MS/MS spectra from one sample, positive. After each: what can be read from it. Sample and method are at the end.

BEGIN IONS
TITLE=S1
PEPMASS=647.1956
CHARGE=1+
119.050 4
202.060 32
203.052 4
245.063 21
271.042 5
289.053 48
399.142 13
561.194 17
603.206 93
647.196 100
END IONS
Likely formula C29H36O15 ([M+Na]+, ion C29H36NaO15+). RT = 2.4 min.
Structure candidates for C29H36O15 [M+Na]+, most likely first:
  COc1cc(C(OC2OC(COC(=O)CC(=O)O)C(O)C(O)C2O)C(CO)Oc2ccc(C=CCO)cc2OC)ccc1O (in silico), p=0.17
  other, p=0.83
Fragment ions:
  m/z 647.196 precursor
  m/z 603.206 C28H36NaO13+
  m/z 561.194 C26H34NaO12+
  m/z 289.053 C9H14NaO9+
  m/z 271.042 C9H12NaO8+
  m/z 245.063 C8H14NaO7+
  m/z 203.052 C6H12NaO6+
  m/z 202.060 C10H11NaO3+•
  m/z 119.050 C8H7O+

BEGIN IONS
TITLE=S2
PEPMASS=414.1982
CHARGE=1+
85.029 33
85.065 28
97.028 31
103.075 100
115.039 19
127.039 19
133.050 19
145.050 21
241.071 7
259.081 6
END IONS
Likely formula C16H28O11 ([M+NH4]+, ion C16H32NO11+). RT = 0.5 min.
Structure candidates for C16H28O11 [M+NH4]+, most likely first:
  CC(=O)CC(C)OC1OC(COC2OCC(O)C(O)C2O)C(O)C(O)C1O (in silico), p=0.13
  CCC(C)C(=O)OC1OC(COC2OCC(O)C(O)C2O)C(O)C(O)C1O, p=0.05
  other, p=0.82
Fragment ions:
  m/z 145.050 C6H9O4+
  m/z 133.050 C5H9O4+
  m/z 127.039 C6H7O3+
  m/z 115.039 C5H7O3+
  m/z 103.075 C5H11O2+
  m/z 97.028 C5H5O2+
  m/z 85.065 C5H9O+
  m/z 85.029 C4H5O2+

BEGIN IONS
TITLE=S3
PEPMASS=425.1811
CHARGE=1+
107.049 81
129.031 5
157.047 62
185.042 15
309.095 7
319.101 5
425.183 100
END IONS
Not annotated. RT = 1.5 min

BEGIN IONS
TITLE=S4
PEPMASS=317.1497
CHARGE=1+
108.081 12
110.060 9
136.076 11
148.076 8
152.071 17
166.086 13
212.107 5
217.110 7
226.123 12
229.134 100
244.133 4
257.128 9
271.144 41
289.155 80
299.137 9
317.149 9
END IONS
Composition C17H21N2O4+; not identified further. RT = 2.4 min.
Fragment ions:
  m/z 317.149 precursor
  m/z 289.155 C16H21N2O3+
  m/z 271.144 C16H19N2O2+
  m/z 257.128 C15H17N2O2+
  m/z 244.133 C15H18NO2+
  m/z 229.134 C14H17N2O+
  m/z 226.123 C15H16NO+
  m/z 212.107 C14H14NO+
  m/z 166.086 C9H12NO2+
  m/z 152.071 C8H10NO2+
  m/z 148.076 C9H10NO+
  m/z 136.076 C8H10NO+
  m/z 110.060 C6H8NO+
  m/z 108.081 C7H10N+

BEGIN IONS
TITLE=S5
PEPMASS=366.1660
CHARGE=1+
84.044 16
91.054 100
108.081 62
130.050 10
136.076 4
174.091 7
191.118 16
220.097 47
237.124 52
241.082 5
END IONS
Likely formula C17H23N3O6 ([M+H]+, ion C17H24N3O6+). Class: Carboxylic acids and derivatives. RT = 1.6 min.
Structure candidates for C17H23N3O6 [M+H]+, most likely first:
  NC(CCC(=O)NC(CCC(=O)NCc1ccccc1)C(=O)O)C(=O)O (in silico), p=0.23
  other, p=0.77
Fragment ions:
  m/z 241.082 C10H13N2O5+
  m/z 237.124 C12H17N2O3+
  m/z 220.097 C12H14NO3+
  m/z 191.118 C11H15N2O+
  m/z 174.091 C11H12NO+
  m/z 136.076 C8H10NO+
  m/z 130.050 C5H8NO3+
  m/z 108.081 C7H10N+
  m/z 91.054 C7H7+
  m/z 84.044 C4H6NO+

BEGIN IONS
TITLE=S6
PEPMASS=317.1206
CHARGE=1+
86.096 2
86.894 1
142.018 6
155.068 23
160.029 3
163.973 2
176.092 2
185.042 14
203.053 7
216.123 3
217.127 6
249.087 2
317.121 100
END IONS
Likely formula C12H22O8 ([M+Na]+, ion C12H22NaO8+). RT = 1.5 min.
Fragment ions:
  m/z 317.121 precursor
  m/z 203.053 C6H12NaO6+
  m/z 185.042 C6H10NaO5+
  m/z 155.068 C6H12NaO3+

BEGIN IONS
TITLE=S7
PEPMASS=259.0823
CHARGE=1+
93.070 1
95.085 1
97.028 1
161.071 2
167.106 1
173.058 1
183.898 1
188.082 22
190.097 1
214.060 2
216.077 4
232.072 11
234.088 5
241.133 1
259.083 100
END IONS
Likely formula C12H10N4O3 ([M+H]+, ion C12H11N4O3+). Class: Pteridines and derivatives. RT = 2.2 min.
Structure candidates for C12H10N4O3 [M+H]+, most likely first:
  8-methoxy-7-methyl-1H-benzo[g]pteridine-2,4-dione, COc1cc2nc3[nH]c(=O)[nH]c(=O)c3nc2cc1C, p=0.12
  Cc1cc2[nH]c3nc(=O)[nH]c(=O)c-3nc2c(O)c1C (in silico), p=0.07
  other, p=0.81
Fragment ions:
  m/z 259.083 precursor
  m/z 232.072 C11H10N3O3+
  m/z 216.077 C11H10N3O2+
  m/z 214.060 C11H8N3O2+
  m/z 188.082 C10H10N3O+
  m/z 161.071 C9H9N2O+
  m/z 97.028 C5H5O2+

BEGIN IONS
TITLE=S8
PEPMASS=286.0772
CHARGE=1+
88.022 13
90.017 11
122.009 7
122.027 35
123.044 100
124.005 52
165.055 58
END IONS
No annotation. RT = 0.6 min

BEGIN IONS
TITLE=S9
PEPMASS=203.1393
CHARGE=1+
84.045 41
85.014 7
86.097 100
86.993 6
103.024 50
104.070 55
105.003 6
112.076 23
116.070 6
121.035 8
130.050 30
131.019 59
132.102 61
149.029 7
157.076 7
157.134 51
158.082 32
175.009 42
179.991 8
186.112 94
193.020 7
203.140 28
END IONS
Likely formula C9H18N2O3 ([M+H]+, ion C9H19N2O3+). RT = 0.6 min.
Structure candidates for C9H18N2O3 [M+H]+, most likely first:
  H-Beta-Ala-Leu-OH, CC(C)CC(NC(=O)CCN)C(=O)O, p=0.22
  Ala-Ile, CCC(C)C(NC(=O)C(C)N)C(=O)O, p=0.07
  other, p=0.71
Fragment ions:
  m/z 203.140 precursor
  m/z 186.112 C9H16NO3+
  m/z 158.082 C7H12NO3+
  m/z 157.134 C8H17N2O+
  m/z 132.102 C6H14NO2+
  m/z 130.050 C5H8NO3+
  m/z 116.070 C5H10NO2+
  m/z 112.076 C6H10NO+
  m/z 104.070 C4H10NO2+
  m/z 86.097 C5H12N+
  m/z 84.045 C4H6NO+

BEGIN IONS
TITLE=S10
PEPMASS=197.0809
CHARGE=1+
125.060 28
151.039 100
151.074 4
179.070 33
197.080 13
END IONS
Composition C10H13O4+; not identified further. Class: Organooxygen compounds. RT = 1.7 min.
Fragment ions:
  m/z 197.080 precursor
  m/z 179.070 C10H11O3+
  m/z 151.074 C9H11O2+
  m/z 151.039 C8H7O3+
  m/z 125.060 C7H9O2+

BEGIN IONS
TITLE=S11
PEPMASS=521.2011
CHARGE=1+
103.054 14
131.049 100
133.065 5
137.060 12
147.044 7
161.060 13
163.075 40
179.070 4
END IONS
Composition C26H33O11+; not identified further. RT = 2.2 min.
Fragment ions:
  m/z 179.070 C10H11O3+
  m/z 163.075 C10H11O2+
  m/z 161.060 C10H9O2+
  m/z 147.044 C9H7O2+
  m/z 137.060 C8H9O2+
  m/z 133.065 C9H9O+
  m/z 131.049 C9H7O+
  m/z 103.054 C8H7+

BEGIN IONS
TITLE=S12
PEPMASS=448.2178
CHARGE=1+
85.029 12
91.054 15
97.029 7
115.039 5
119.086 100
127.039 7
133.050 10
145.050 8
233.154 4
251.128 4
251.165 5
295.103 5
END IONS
Level 3: related to the [M+NH4]+ ion of Rosarin, OCC1OC(OCC2OC(OCC=Cc3ccccc3)C(O)C(O)C2O)C(O)C1O, with +H2 (+2.0157 Da). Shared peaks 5, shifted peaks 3. Formula C20H30O10, [M+NH4]+. The link is tentative. RT = 2.3 min.
Fragment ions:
  m/z 251.128 C14H19O4+
  m/z 145.050 C6H9O4+
  m/z 133.050 C5H9O4+
  m/z 127.039 C6H7O3+
  m/z 119.086 C9H11+
  m/z 97.029 C5H5O2+
  m/z 91.054 C7H7+
  m/z 85.029 C4H5O2+

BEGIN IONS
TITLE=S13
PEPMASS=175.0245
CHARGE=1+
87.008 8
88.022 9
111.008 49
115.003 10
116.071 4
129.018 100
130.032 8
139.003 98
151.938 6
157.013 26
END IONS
Composition C6H7O6+; not identified further. Possibly formed in the source. RT = 0.5 min.
Fragment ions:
  m/z 157.013 C6H5O5+
  m/z 129.018 C5H5O4+
  m/z 115.003 C4H3O4+
  m/z 111.008 C5H3O3+
  m/z 87.008 C3H3O3+

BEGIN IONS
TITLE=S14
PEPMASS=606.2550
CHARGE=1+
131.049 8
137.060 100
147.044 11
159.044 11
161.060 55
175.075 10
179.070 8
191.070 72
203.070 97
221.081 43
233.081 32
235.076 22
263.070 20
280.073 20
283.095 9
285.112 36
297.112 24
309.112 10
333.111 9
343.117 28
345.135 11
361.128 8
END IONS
Likely formula C30H36O12 ([M+NH4]+, ion C30H40NO12+). RT = 2.3 min.
Fragment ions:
  m/z 361.128 C19H21O7+
  m/z 345.135 C19H21O6+
  m/z 343.117 C19H19O6+
  m/z 333.111 C21H17O4+
  m/z 309.112 C19H17O4+
  m/z 297.112 C18H17O4+
  m/z 285.112 C17H17O4+
  m/z 283.095 C17H15O4+
  m/z 280.073 C17H12O4+•
  m/z 263.070 C17H11O3+
  m/z 235.076 C16H11O2+
  m/z 233.081 C13H13O4+
  m/z 221.081 C12H13O4+
  m/z 203.070 C12H11O3+
  m/z 191.070 C11H11O3+
  m/z 179.070 C10H11O3+
  m/z 175.075 C11H11O2+
  m/z 161.060 C10H9O2+
  m/z 159.044 C10H7O2+
  m/z 147.044 C9H7O2+
  m/z 137.060 C8H9O2+
  m/z 131.049 C9H7O+

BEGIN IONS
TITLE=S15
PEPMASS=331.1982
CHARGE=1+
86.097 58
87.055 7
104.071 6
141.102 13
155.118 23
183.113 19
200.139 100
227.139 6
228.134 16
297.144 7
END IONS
Likely formula C14H26N4O5 ([M+H]+, ion C14H27N4O5+). RT = 1.6 min.
Fragment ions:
  m/z 228.134 C10H18N3O3+
  m/z 227.139 C11H19N2O3+
  m/z 200.139 C9H18N3O2+
  m/z 183.113 C9H15N2O2+
  m/z 155.118 C8H15N2O+
  m/z 141.102 C7H13N2O+
  m/z 104.071 C4H10NO2+
  m/z 87.055 C3H7N2O+
  m/z 86.097 C5H12N+

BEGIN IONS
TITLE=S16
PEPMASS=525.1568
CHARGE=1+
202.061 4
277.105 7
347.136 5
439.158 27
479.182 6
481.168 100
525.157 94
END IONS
Likely formula C22H30O13 ([M+Na]+, ion C22H30NaO13+). RT = 2.1 min.
Structure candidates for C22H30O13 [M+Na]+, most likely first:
  COc1cc(C=CCO)ccc1OC(CO)COC1OC(COC(=O)CC(=O)O)C(O)C(O)C1O (in silico), p=0.10
  other, p=0.90
Fragment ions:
  m/z 525.157 precursor
  m/z 481.168 C21H30NaO11+
  m/z 439.158 C19H28NaO10+
  m/z 277.105 C13H18NaO5+

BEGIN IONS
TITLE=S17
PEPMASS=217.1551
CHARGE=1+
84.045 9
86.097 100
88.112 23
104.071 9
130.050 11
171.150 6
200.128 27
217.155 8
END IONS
Likely formula C10H20N2O3 ([M+H]+, ion C10H21N2O3+). RT = 1.4 min.
Fragment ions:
  m/z 217.155 precursor
  m/z 200.128 C10H18NO3+
  m/z 171.150 C9H19N2O+
  m/z 130.050 C5H8NO3+
  m/z 104.071 C4H10NO2+
  m/z 88.112 C5H14N+
  m/z 86.097 C5H12N+
  m/z 84.045 C4H6NO+

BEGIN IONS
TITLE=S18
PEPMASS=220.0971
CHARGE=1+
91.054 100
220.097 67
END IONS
Composition C12H14NO3+; not identified further. RT = 1.2 min.
Fragment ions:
  m/z 220.097 precursor
  m/z 91.054 C7H7+

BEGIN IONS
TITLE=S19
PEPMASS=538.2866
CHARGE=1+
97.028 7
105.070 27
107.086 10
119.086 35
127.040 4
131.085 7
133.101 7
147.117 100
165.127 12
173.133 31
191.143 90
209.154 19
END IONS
Likely formula C24H40O12 ([M+NH4]+, ion C24H44NO12+). RT = 1.9 min.
Fragment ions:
  m/z 209.154 C13H21O2+
  m/z 191.143 C13H19O+
  m/z 173.133 C13H17+
  m/z 165.127 C11H17O+
  m/z 147.117 C11H15+
  m/z 133.101 C10H13+
  m/z 131.085 C10H11+
  m/z 127.040 C6H7O3+
  m/z 119.086 C9H11+
  m/z 107.086 C8H11+
  m/z 105.070 C8H9+
  m/z 97.028 C5H5O2+

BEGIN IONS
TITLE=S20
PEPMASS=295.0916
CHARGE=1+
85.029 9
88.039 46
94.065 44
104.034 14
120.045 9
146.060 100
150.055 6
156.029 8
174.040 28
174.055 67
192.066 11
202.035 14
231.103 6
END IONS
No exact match. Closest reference: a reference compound, CC(=O)NC(CC(=O)c1ccccc1N)C(=O)O ([M+H]+ 251.1026), shifted by +43.9898 (+CO2). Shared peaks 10, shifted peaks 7. Likely C13H14N2O6, observed as [M+H]+. Reads as a carboxyl group added. The formula is firmer than the structure. RT = 2.1 min.
Fragment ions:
  m/z 202.035 C7H8NO6+
  m/z 192.066 C10H10NO3+
  m/z 174.055 C10H8NO2+
  m/z 174.040 C6H8NO5+
  m/z 150.055 C8H8NO2+
  m/z 146.060 C9H8NO+
  m/z 120.045 C7H6NO+
  m/z 104.034 C3H6NO3+
  m/z 94.065 C6H8N+
  m/z 88.039 C3H6NO2+

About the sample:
Organism or sample type: Cucumis melo
Instrument: Q Exactive
Study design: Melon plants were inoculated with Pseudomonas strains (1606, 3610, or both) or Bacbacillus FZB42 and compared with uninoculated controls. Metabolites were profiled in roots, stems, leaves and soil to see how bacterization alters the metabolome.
Material: stem 5
Treatment: uninoculated control
Project: bacterized plants
MassIVE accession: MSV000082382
